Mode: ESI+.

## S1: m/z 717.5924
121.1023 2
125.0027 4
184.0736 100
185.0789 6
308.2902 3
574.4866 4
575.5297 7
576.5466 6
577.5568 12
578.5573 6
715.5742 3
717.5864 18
Fragments are those of a sphingomyelin. Mass fits SM 35:1;O2, C40H81N2O6P, as [M+H]+. Sum composition; the individual chains are not resolved. It comes off at 12.4 min.
Annotated peaks: 576.5466 = C34H75NO3P+; 717.5864 = precursor

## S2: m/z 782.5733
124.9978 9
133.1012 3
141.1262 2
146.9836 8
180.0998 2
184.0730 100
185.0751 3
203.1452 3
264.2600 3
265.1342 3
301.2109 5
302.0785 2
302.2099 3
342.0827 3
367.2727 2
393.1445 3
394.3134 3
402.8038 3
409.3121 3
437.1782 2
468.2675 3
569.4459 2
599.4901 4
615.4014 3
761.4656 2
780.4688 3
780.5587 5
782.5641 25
Ion formula C42H82NNaO8P+; adduct and structure open. Likely class: Glycerophospholipids. Another ion of the same compound would help confirm this. It comes off at 12.4 min.
Annotated peaks: 146.9836 = C4H4O4P+; 782.5641 = precursor

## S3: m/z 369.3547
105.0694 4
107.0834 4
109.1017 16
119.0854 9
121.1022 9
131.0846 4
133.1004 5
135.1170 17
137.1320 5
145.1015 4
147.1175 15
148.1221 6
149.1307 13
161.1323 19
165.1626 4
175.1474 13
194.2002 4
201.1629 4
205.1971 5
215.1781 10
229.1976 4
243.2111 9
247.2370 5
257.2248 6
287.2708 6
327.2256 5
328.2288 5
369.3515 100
Ion formula C27H45+; adduct and structure open. It comes off at 12.5 min.
Annotated peaks: 105.0694 = C8H9+; 109.1017 = C8H13+; 119.0854 = C9H11+; 121.1022 = C9H13+; 131.0846 = C10H11+; 133.1004 = C10H13+; 135.1170 = C10H15+; 137.1320 = C10H17+; 145.1015 = C11H13+; 147.1175 = C11H15+; 149.1307 = C11H17+; 161.1323 = C12H17+; 165.1626 = C12H21+; 175.1474 = C13H19+; 201.1629 = C15H21+; 215.1781 = C16H23+; 243.2111 = C18H27+; 257.2248 = C19H29+; 287.2708 = C21H35+ loss of C6H10; 369.3515 = precursor

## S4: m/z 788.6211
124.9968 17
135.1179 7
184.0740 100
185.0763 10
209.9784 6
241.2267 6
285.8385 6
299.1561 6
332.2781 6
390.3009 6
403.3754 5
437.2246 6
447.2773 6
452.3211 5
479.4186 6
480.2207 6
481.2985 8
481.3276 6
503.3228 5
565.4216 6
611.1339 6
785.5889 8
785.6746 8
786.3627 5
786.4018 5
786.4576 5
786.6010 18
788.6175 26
Fragments are those of a phosphatidylcholine. Mass fits PC 36:1, C44H86NO8P, as [M+H]+. It comes off at 12.6 min.
Annotated peaks: 135.1179 = C10H15+; 209.9784 = C4H5NO7P+; 332.2781 = C18H38NO4+; 390.3009 = C24H40NO3+; 403.3754 = C24H51O4+; 437.2246 = C20H38O8P+; 479.4186 = C27H60O4P+; 481.3276 = C24H50O7P+; 565.4216 = C30H62O7P+; 788.6175 = precursor

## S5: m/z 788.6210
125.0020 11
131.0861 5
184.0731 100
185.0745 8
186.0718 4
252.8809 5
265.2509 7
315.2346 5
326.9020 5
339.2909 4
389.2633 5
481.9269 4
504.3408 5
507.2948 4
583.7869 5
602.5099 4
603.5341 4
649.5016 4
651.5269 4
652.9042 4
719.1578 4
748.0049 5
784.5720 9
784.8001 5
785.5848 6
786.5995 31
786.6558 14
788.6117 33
Fragments are those of a phosphatidylcholine. Mass fits PC 36:1, C44H86NO8P, as [M+H]+. Sum composition; the individual chains are not resolved. It comes off at 12.7 min.
Annotated peaks: 131.0861 = C10H11+; 265.2509 = C18H33O+; 315.2346 = C21H31O2+; 339.2909 = C21H39O3+; 504.3408 = C26H51NO6P+; 603.5341 = C39H71O4+; 788.6117 = precursor

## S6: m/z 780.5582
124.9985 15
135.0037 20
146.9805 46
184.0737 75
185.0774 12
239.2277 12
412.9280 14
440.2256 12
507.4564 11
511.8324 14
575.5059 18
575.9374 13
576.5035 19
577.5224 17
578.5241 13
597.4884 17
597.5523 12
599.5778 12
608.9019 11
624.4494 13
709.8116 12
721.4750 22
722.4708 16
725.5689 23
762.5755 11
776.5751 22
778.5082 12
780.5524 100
Ion formula C42H80NNaO8P+; adduct and structure open. Another ion of the same compound would help confirm this. It comes off at 13.1 min.
Annotated peaks: 135.0037 = C5H4NaO3+; 146.9805 = C2H5NaO4P+; 577.5224 = C37H69O4+; 721.4750 = C39H71NaO8P+ loss of C3H9N; 722.4708 = C38H70NNaO8P+ loss of C4H10; 780.5524 = precursor

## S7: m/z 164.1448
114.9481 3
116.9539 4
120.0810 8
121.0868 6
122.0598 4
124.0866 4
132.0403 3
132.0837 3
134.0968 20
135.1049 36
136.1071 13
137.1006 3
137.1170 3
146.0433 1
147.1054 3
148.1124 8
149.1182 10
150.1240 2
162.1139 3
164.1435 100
C11H18N+; most likely C11H17N as [M+H]+. No structure assigned. It comes off at 13.2 min.
Annotated peaks: 120.0810 = C8H10N+ loss of C3H8; 134.0968 = C9H12N+ loss of C2H6; 148.1124 = C10H14N+ loss of CH4; 164.1435 = precursor

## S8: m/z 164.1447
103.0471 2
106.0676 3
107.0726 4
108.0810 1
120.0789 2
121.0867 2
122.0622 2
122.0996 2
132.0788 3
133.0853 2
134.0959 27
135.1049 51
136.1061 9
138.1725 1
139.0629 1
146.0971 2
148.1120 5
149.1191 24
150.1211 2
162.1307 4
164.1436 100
C11H18N+; most likely C11H17N as [M+H]+. No structure assigned. It comes off at 14.2 min.
Annotated peaks: 134.0959 = C9H12N+ loss of C2H6; 148.1120 = C10H14N+ loss of CH4; 164.1436 = precursor

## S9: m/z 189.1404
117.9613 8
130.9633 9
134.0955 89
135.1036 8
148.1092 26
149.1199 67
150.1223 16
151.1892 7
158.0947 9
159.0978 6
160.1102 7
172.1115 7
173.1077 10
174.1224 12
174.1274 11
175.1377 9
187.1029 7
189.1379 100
Ion formula C12H17N2+; adduct and structure open. It comes off at 14.2 min.
Annotated peaks: 134.0955 = C9H12N+ loss of C3H5N; 158.0947 = C11H12N+ loss of CH5N; 160.1102 = C11H14N+ loss of CH3N; 172.1115 = C12H14N+ loss of NH3; 173.1077 = C11H13N2+ loss of CH4; 189.1379 = precursor

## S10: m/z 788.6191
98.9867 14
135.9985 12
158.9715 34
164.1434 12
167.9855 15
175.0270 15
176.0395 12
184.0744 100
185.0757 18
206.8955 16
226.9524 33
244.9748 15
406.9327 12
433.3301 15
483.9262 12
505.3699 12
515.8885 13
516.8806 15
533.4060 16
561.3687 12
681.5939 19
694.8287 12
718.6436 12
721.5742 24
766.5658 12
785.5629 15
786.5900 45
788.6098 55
PC 36:1, C44H86NO8P, [M+H]+; phosphatidylcholine by its class-specific fragments. Sum composition; the individual chains are not resolved. It comes off at 14.5 min.
Annotated peaks: 164.1434 = C11H18N+; 433.3301 = C27H45O4+; 721.5742 = C40H82O8P+ loss of C4H5N; 788.6098 = precursor

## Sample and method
Sample origin: Veillonella oral taxon 158
Acquired on: maXis
Material: biofilm extract
Project: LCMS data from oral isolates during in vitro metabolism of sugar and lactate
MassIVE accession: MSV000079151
